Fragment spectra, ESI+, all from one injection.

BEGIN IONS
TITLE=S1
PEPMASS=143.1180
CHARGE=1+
69.0702 32 C5H9+ loss of C2H6N2O
70.9606 32
86.0966 100 C5H12N+ loss of C2H3NO
116.9710 43
END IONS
The ion is C7H15N2O+. (p = 0.97). tR 3.1 min. Energy setting: 30.

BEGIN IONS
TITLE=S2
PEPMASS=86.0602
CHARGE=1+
57.0579 3
58.0657 2 C3H8N+ loss of CO
59.0497 2 C3H7O+ loss of HCN
69.0341 9 C4H5O+ loss of NH3
69.0704 9
86.0602 100 C4H8NO+ (precursor)
END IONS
Likely formula C4H7NO ([M+H]+, ion C4H8NO+). (p = 0.93). tR 3.3 min. Energy setting: 30.
Chance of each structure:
  2-Pyrrolidinone, OC1=NCCC1 as [M+H]+: 0.12
  gamma-Aminobutyric acid, NCCCC(=O)O as [M+H-H2O]+: 0.04
  none of these: 0.84

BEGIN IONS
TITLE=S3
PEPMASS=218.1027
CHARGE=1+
69.0339 11 C4H5O+
84.0448 13 C4H6NO+
84.0812 8 C5H10N+
86.0602 50 C4H8NO+
87.0443 25 C4H7O2+
100.0759 40 C5H10NO+
112.0756 14 C6H10NO+
130.0500 29 C5H8NO3+ loss of C4H8O2
148.0607 18 C5H10NO4+ loss of C4H6O
148.9775 10
154.0863 100 C8H12NO2+ loss of CH2O2 + H2O
166.9877 12
182.0817 41 C9H12NO3+ loss of 2 H2O
200.0923 42 C9H14NO4+ loss of H2O
END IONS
Likely formula C9H15NO5 ([M+H]+, ion C9H16NO5+). (p = 0.94). tR 3.8 min. Energy setting: 30.
Chance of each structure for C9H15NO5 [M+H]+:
  2-(butanoylamino)pentanedioic acid, CCCC(=O)NC(CCC(=O)O)C(=O)O: 0.10
  5-(3-carboxypropylamino)-5-oxopentanoic acid, O=C(O)CCCNC(=O)CCCC(=O)O (in silico): 0.08
  none of these: 0.82

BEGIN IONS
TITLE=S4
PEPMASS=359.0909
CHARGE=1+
70.0656 30 C4H8N+
116.0705 100 C5H10NO2+
136.0755 19 C8H10NO+
216.0328 10 C8H10NO4S+
359.0903 26 C14H19N2O7S+ (precursor)
END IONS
Likely formula C14H18N2O7S ([M+H]+, ion C14H19N2O7S+). Class: Carboxylic acids and derivatives. (p = 0.99). tR 3.9 min. Energy setting: 30.
Chance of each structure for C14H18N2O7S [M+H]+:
  NC(Cc1ccc(OS(=O)(=O)O)cc1)C(=O)N1CCCC1C(=O)O (in silico): 0.21
  none of these: 0.79

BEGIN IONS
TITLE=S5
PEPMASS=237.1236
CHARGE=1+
70.0656 10 C4H8N+
82.0655 5 C5H8N+
84.0809 21 C5H10N+
86.0967 4 C5H12N+
87.0442 13 C4H7O2+
94.0651 14 C6H8N+
96.0809 5 C6H10N+
148.1122 100 C10H14N+ loss of C2H3NO3
158.0963 17 C11H12N+ loss of CH5NO3
163.1235 6 C10H15N2+ loss of C2H2O3
175.1231 91 C11H15N2+ loss of CH2O3
176.1072 7 C11H14NO+ loss of CH3NO2
219.1144 4
237.1238 16 C12H17N2O3+ (precursor)
END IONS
The ion is C12H17N2O3+. (p = 1.00). tR 4.0 min. Energy setting: 30.
Chance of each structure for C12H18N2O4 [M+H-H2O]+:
  pyrraline, NC(CCCCn1c(C=O)ccc1CO)C(=O)O: 0.25
  none of these: 0.75

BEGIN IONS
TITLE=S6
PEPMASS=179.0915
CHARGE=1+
57.0704 5 C4H9+
59.0497 83 C3H7O+
73.0289 10 C3H5O2+
87.0442 18 C4H7O2+ loss of C3H8O3
89.0598 16 C4H9O2+ loss of C3H6O3
117.0545 100 C5H9O3+ loss of C2H6O2
117.9062 5
119.0706 5 C5H11O3+ loss of C2H4O2
131.1335 5
END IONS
Likely formula C7H14O5 ([M+H]+, ion C7H15O5+). (p = 0.98). tR 3.9 min. Energy setting: 30.
Chance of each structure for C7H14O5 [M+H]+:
  2-(2-hydroxyethoxy)ethyl 2-methoxyacetate, COCC(=O)OCCOCCO: 0.07
  methyl 2-[2-(2-hydroxyethoxy)ethoxy]acetate, COC(=O)COCCOCCO: 0.06
  none of these: 0.87

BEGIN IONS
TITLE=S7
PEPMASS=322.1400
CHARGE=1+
216.1134 12 C12H14N3O+
232.1078 22 C12H14N3O2+ loss of C3H6O3
244.1084 37 C13H14N3O2+ loss of C2H6O3
258.1235 9 C14H16N3O2+ loss of CH2O2 + H2O
262.0909 6
262.1187 100 C13H16N3O3+ loss of C2H4O2
263.1221 6
286.1181 16 C15H16N3O3+ loss of 2 H2O
292.1300 7 C14H18N3O4+ loss of CH2O
304.1296 33 C15H18N3O4+ loss of H2O
322.1407 48 C15H20N3O5+ (precursor)
END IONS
Likely formula C15H19N3O5 ([M+H]+, ion C15H20N3O5+). (p = 0.93). tR 3.8 min. Energy setting: 30.

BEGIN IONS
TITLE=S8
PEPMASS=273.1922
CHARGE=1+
70.0656 18 C4H8N+
72.0813 20 C4H10N+
98.0965 7 C6H12N+
112.8949 4
116.0708 18 C5H10NO2+
140.1182 20 C7H14N3+
158.0929 6 C6H12N3O2+
158.1285 5 C7H16N3O+
210.1601 10 C11H20N3O+ loss of CH5NO2
217.0884 4
255.1814 100 C12H23N4O2+ loss of H2O
256.1844 7
273.1918 55 C12H25N4O3+ (precursor)
END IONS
Tentative composition C12H25N4O3+. Class: Carboxylic acids and derivatives. (p = 0.82). tR 3.1 min. Energy setting: 30.

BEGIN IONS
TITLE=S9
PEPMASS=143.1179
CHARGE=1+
55.0548 15 C4H7+ loss of C3H8N2O
86.0967 100 C5H12N+ loss of C2H3NO
89.9539 14
93.8980 14
98.0600 15 C5H8NO+ loss of C2H7N
END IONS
The ion is C7H15N2O+. (p = 0.98). tR 3.7 min. Energy setting: 30.

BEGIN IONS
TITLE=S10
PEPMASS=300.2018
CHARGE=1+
70.0657 29
84.0812 18
87.0441 100 C4H7O2+
89.0599 77 C4H9O2+
116.0707 8
131.0697 11 C6H11O3+
133.0858 34
177.1127 13
214.2612 8
219.1235 49 C10H19O5+ loss of C2H11NO2
237.1331 31 C10H21O6+ loss of C2H9NO
265.0893 8
282.1906 12 C12H28NO6+ loss of H2O
283.1751 50 C12H27O7+ loss of NH3
END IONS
The ion is C12H30NO7+. Class: Organooxygen compounds. (p = 1.00). tR 4.1 min. Energy setting: 30.

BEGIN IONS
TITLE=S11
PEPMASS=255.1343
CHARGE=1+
82.0655 4 C5H8N+
84.0809 19 C5H10N+
94.0651 10 C6H8N+
148.1120 79 C10H14N+
158.0965 14 C11H12N+ loss of CH7NO4
175.1229 100 C11H15N2+ loss of CH4O4
176.1069 6 C11H14NO+ loss of CH5NO3
176.1267 6
219.1135 8 C12H15N2O2+ loss of 2 H2O
237.1234 13 C12H17N2O3+ loss of H2O
END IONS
The ion is C12H19N2O4+. Class: Carboxylic acids and derivatives. (p = 1.00). tR 4.1 min. Energy setting: 30.

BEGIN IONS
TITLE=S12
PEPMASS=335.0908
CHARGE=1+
70.0656 8 C4H8N+
84.0809 60 C5H10N+
98.0597 10 C5H8NO+
128.0704 8 C6H10NO2+
130.0863 16 C6H12NO2+
148.1121 12 C10H14N+
164.1068 40 C10H14NO+
182.1175 9 C10H16NO2+
191.1178 60 C11H15N2O+
209.1284 8 C11H17N2O2+
227.1391 73 C11H19N2O3+
255.1340 100 C12H19N2O4+ loss of SO3
271.0745 43 C11H15N2O4S+ loss of CH2O2 + H2O
335.0908 30 C12H19N2O7S+ (precursor)
END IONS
Likely formula C12H18N2O7S ([M+H]+, ion C12H19N2O7S+). (p = 0.76). tR 4.1 min. Energy setting: 30.

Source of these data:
Mass spectrometer: Thermo Scientific Q Exactive Plus
